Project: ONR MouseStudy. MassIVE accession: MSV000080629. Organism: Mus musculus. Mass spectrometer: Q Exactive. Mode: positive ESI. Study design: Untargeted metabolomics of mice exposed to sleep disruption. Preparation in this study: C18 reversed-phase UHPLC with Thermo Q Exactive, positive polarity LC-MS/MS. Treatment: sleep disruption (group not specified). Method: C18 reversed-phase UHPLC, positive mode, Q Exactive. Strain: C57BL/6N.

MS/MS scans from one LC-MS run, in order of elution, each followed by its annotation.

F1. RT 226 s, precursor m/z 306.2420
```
* 69.070/3 <C5H9+>
* 80.050/25 <C5H6N+>
* 81.053/1
* 81.070/2 <C6H9+>
* 83.086/2 <C6H11+>
* 93.070/1 <C7H9+>
* 95.086/2 <C7H11+>
* 97.101/1 <C7H13+>
* 107.085/2 <C8H11+>
* 109.101/2 <C8H13+>
* 121.101/2
* 123.117/1 <C9H15+>
* 147.044/8 <C9H7O2+>
* 306.242/100 <precursor>
```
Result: Composition C19H32NO2+; not identified further.

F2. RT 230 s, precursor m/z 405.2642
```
* 81.070/18 <C6H9+>
* 93.070/13 <C7H9+>
* 95.085/20 <C7H11+>
* 107.086/14 <C8H11+>
* 109.101/16 <C8H13+>
* 121.101/16
* 145.101/14
* 333.221/34 <C24H29O+>
* 351.232/100 <C24H31O2+>
* 352.235/28
* 369.243/98 <C24H33O3+>
* 370.246/27
* 387.253/80 <C24H35O4+>
* 388.256/26
```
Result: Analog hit: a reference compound | CC(CCC(=O)O)C1CCC2C3C(=O)C(O)C4CC(O)CCC4(C)C3CCC12C | [M+H]+ | delta -2.0157 | -H2. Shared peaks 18, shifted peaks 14. Formula C24H36O5, [M+H]+. The scaffold is a hypothesis.

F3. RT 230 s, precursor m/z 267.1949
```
* 67.055/20 <C5H7+>
* 81.070/27 <C6H9+>
* 83.086/22 <C6H11+>
* 93.070/31 <C7H9+>
* 95.086/23 <C7H11+>
* 107.086/31 <C8H11+>
* 121.101/70
* 133.101/29
* 135.117/29 <C10H15+>
* 137.096/39 <C9H13O+>
* 151.112/27 <C10H15O+>
* 213.164/21 <C16H21+>
* 231.174/24 <C16H23O+>
* 249.185/100 <C16H25O2+>
```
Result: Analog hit: FA 18:2;O3 | [M+H-2H2O]+ | delta -26.0157 | -C2H2. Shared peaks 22, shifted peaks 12. Ion formula C16H27O3+. The scaffold is a hypothesis.

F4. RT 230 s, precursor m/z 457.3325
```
* 81.070/53 <C6H9+>
* 95.086/84 <C7H11+>
* 107.086/52 <C8H11+>
* 119.086/61 <C9H11+>
* 121.101/45
* 133.101/54
* 145.101/56
* 147.117/45
* 149.096/100 <C10H13O+>
* 159.117/60 <C12H15+>
* 173.132/65 <C13H17+>
* 175.148/66 <C13H19+>
* 193.159/48 <C13H21O+>
* 457.330/85 <precursor>
```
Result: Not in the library, but it fragments like a known compound (CC(C(O)C=CC(C)(C)O)C1CCC2(C)C3C(=O)C=C4C(CCC(O)C4(C)C)C3(C)CCC12C) offset by -16.0313 = -CH4. (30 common, 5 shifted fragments) Ion C29H45O4+, neutral C29H44O4. The scaffold is a hypothesis.

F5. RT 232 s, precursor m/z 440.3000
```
* 81.070/31 <C6H9+>
* 93.070/26 <C7H9+>
* 95.086/67 <C7H11+>
* 107.086/30 <C8H11+>
* 109.101/25 <C8H13+>
* 121.101/27
* 133.101/27
* 145.101/31
* 159.117/30 <C12H15+>
* 339.232/69 <C23H31O2+>
* 340.235/26
* 357.242/46 <C23H33O3+>
* 387.253/100 <C24H35O4+>
* 388.256/32
```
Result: Best ion formula, uncertain: C24H42NO6+.

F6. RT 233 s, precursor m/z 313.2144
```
* 81.070/14 <C6H9+>
* 95.086/20 <C7H11+>
* 119.086/70 <C9H11+>
* 133.101/63
* 145.101/32
* 157.101/48 <C12H13+>
* 159.117/35 <C12H15+>
* 171.117/79 <C13H15+>
* 172.120/10
* 173.132/22 <C13H17+>
* 185.132/27 <C14H17+>
* 199.148/25 <C15H19+>
* 213.164/12 <C16H21+>
* 313.215/100 <precursor>
```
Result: Best ion formula, uncertain: C21H29O2+.

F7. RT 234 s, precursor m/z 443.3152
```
* 81.070/77 <C6H9+>
* 95.086/99 <C7H11+>
* 105.070/54 <C8H9+>
* 107.086/100 <C8H11+>
* 119.086/63 <C9H11+>
* 121.101/72
* 145.101/51
* 147.117/67
* 149.133/55 <C11H17+>
* 159.117/62 <C12H15+>
* 161.133/74 <C12H17+>
* 173.133/77 <C13H17+>
* 187.148/51 <C14H19+>
* 425.305/85 <C28H41O3+>
```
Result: Composition C28H43O4+; not identified further.

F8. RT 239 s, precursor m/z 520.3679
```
* 95.086/85 <C7H11+>
* 107.086/67 <C8H11+>
* 119.086/72 <C9H11+>
* 121.101/62
* 145.101/72
* 147.117/62
* 159.117/72 <C12H15+>
* 161.133/59 <C12H17+>
* 173.132/80 <C13H17+>
* 175.148/96 <C13H19+>
* 187.148/65 <C14H19+>
* 221.154/67 <C14H21O2+>
* 369.279/100 <C25H37O2+>
* 467.318/61 <C30H43O4+>
```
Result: Composition C30H50NO6+; not identified further. Likely class: Prenol lipids.

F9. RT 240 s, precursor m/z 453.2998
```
* 95.086/30 <C7H11+>
* 107.086/17 <C8H11+>
* 119.086/26 <C9H11+>
* 121.101/30
* 133.101/22
* 145.101/28
* 147.117/20
* 159.117/33 <C12H15+>
* 161.132/19 <C12H17+>
* 173.133/33 <C13H17+>
* 175.148/40 <C13H19+>
* 187.148/100 <C14H19+>
* 201.164/22
* 453.299/39 <precursor>
```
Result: Level 3: related to the [M+H]+ ion of a known compound, CC1(C(=O)O)CCC2(C)CCC3(C)C(=C2C1)CC(=O)C1C2(C)CCC(=O)C(C)(C)C2CCC13C, with -CH4 (-16.0313 Da). (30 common, 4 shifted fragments) So [M+H]+ of C29H40O4. The scaffold is a hypothesis.

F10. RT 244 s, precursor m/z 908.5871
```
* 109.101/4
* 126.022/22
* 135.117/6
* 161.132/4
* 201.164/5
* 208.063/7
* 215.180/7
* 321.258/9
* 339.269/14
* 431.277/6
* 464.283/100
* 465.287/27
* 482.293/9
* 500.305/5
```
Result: Unassigned.

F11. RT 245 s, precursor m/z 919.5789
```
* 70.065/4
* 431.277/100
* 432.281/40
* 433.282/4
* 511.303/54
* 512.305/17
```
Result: Unassigned.

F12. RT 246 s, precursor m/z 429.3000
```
* 81.070/50 <C6H9+>
* 95.086/72 <C7H11+>
* 105.070/47 <C8H9+>
* 107.086/100 <C8H11+>
* 119.086/54 <C9H11+>
* 121.101/59
* 133.101/61
* 145.101/85
* 147.117/64
* 159.117/93 <C12H15+>
* 161.133/52 <C12H17+>
* 173.133/59 <C13H17+>
* 411.289/74 <C27H39O3+>
* 429.303/53 <precursor>
```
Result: Composition C27H41O4+; not identified further.
